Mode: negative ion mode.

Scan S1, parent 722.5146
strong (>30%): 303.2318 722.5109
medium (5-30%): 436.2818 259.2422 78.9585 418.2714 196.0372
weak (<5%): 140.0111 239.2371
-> Ion C41H73NO7P-, likely [M-H]- of C41H74NO7P; structure open. (p = 1.00). Elutes at 11.2 min. Energy setting: 35.
Peak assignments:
- 78.9585 O3P-
- 140.0111 C2H7NO4P-
- 196.0372 C5H11NO5P-
- 239.2371 C16H31O-
- 259.2422 C19H31-
- 303.2318 C20H31O2-
- 418.2714 C21H41NO5P-
- 436.2818 C21H43NO6P-
- 722.5109 C41H73NO7P- (precursor)

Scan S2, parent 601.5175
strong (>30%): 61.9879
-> Formula only (level 4): ion C34H69N2O6-; adduct uncertain. Elutes at 10.9 min. Energy setting: 35.

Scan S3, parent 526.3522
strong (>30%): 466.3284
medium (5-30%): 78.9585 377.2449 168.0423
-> Ion formula C25H53NO8P-; adduct and structure open. (p = 0.99). Elutes at 11.5 min. Energy setting: 35.
Peak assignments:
- 78.9585 O3P-
- 168.0423 C4H11NO4P-
- 377.2449 C19H38O5P-
- 466.3284 C23H49NO6P-

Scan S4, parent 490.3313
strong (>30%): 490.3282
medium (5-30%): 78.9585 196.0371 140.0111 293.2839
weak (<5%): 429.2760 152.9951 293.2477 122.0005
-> Ion formula C25H49NO6P-; adduct and structure open. (p = 0.99). Elutes at 11.0 min. Energy setting: 35.
Peak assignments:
- 78.9585 O3P-
- 122.0005 C2H5NO3P-
- 140.0111 C2H7NO4P-
- 152.9951 C3H6O5P-
- 196.0371 C5H11NO5P-
- 293.2477 C19H33O2-
- 293.2839 C20H37O-
- 429.2760 C23H42O5P-
- 490.3282 C25H49NO6P- (precursor)

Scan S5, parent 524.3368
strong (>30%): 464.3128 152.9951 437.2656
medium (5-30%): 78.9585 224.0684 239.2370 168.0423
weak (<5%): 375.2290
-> Ion formula C25H51NO8P-; adduct and structure open. (p = 0.99). Elutes at 11.4 min. Energy setting: 35.
Peak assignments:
- 78.9585 O3P-
- 152.9951 C3H6O5P-
- 168.0423 C4H11NO4P-
- 224.0684 C7H15NO5P-
- 239.2370 C16H31O-
- 437.2656 C21H42O7P-
- 464.3128 C23H47NO6P-

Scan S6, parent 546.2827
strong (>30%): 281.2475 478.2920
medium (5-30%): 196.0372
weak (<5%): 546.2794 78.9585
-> Ion formula C24H46NNaO9P-; adduct and structure open. Another ion of the same compound would help confirm this. (p = 0.98). Elutes at 11.3 min. Energy setting: 35.
Peak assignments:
- 281.2475 C18H33O2-
- 478.2920 C23H45NO7P-
- 546.2794 C24H46NNaO9P- (precursor)

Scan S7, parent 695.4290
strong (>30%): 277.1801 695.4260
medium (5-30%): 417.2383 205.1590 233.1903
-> Ion formula C40H59N2O8-; adduct and structure open. (p = 1.00). Elutes at 11.2 min. Energy setting: 35.
Peak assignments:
- 205.1590 C14H21O-
- 233.1903 C16H25O-
- 277.1801 C17H25O3-
- 417.2383 C23H33N2O5-
- 695.4260 C40H59N2O8- (precursor)

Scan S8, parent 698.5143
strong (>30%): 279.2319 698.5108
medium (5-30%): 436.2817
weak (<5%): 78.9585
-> Ion C39H73NO7P-, likely [M-H]- of C39H74NO7P; structure open. Class: Glycerophospholipids. (p = 1.00). Elutes at 11.5 min. Energy setting: 35.
Peak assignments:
- 279.2319 C18H31O2-
- 436.2817 C21H43NO6P-
- 698.5108 C39H73NO7P- (precursor)

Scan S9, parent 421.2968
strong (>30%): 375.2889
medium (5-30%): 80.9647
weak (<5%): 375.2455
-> Ion formula C25H41O5-; adduct and structure open. (p = 0.96). Elutes at 11.2 min. Energy setting: 35.
Peak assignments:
- 375.2889 C24H39O3-

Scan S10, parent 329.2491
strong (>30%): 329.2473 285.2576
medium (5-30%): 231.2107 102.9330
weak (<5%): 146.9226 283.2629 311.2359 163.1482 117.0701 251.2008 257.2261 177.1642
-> Ion formula C22H33O2-; adduct and structure open. (p = 0.99). Elutes at 10.7 min. Energy setting: 35.
Peak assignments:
- 231.2107 C17H27-
- 285.2576 C21H33-
- 311.2359 C22H31O-
- 329.2473 C22H33O2- (precursor)

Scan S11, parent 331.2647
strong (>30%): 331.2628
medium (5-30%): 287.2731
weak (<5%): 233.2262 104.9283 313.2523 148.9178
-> Ion formula C22H35O2-; adduct and structure open. (p = 1.00). Elutes at 11.3 min. Energy setting: 35.
Peak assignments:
- 233.2262 C17H29-
- 287.2731 C21H35-
- 313.2523 C22H33O-
- 331.2628 C22H35O2- (precursor)

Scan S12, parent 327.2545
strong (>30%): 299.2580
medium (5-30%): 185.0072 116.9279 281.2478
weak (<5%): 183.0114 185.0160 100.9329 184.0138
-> Ion formula C19H35O4-; adduct and structure open. Class: Fatty Acyls. (p = 1.00). Elutes at 11.5 min. Energy setting: 35.
Peak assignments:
- 281.2478 C18H33O2-
- 299.2580 C18H35O3-

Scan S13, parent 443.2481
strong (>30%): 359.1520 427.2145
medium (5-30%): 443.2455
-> Ion C23H39O6S-; neutral C23H40O6S, RDBE 4; structure open. Elutes at 11.6 min. Energy setting: 35.
Peak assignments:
- 359.1520 C17H27O6S-
- 427.2145 C22H35O6S-
- 443.2455 C23H39O6S- (precursor)

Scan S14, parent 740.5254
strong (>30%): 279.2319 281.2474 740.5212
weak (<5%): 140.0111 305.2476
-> Fragments are those of a phosphatidylethanolamine. Mass fits PE 18:1_18:2, C41H76NO8P, as [M-H]-. Elutes at 11.3 min. Energy setting: 35.
Peak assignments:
- 140.0111 C2H7NO4P-
- 279.2319 C18H31O2-
- 281.2474 C18H33O2-
- 740.5212 C41H75NO8P- (precursor)

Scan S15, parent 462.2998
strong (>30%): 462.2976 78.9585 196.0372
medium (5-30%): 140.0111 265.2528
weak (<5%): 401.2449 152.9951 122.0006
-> Ion formula C23H45NO6P-; adduct and structure open. Class: Glycerophospholipids. (p = 1.00). Elutes at 11.6 min. Energy setting: 35.
Peak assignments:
- 78.9585 O3P-
- 122.0006 C2H5NO3P-
- 140.0111 C2H7NO4P-
- 152.9951 C3H6O5P-
- 196.0372 C5H11NO5P-
- 265.2528 C18H33O-
- 401.2449 C21H38O5P-
- 462.2976 C23H45NO6P- (precursor)

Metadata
Source: Homo sapiens
Acquired on: Thermo Fusion Tribrid Orbitrap
Study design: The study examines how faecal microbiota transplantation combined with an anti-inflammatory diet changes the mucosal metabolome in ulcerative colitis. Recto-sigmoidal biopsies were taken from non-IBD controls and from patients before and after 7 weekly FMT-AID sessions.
Sample: material: colon biopsy; clinical group: ulcerative colitis; treatment: after FMT-AID; factor: Post-FMT; chromatography: Reversed phase; ACQUITY UPLC CSH C18 (100 x 1 mm, 1.7 um)
Data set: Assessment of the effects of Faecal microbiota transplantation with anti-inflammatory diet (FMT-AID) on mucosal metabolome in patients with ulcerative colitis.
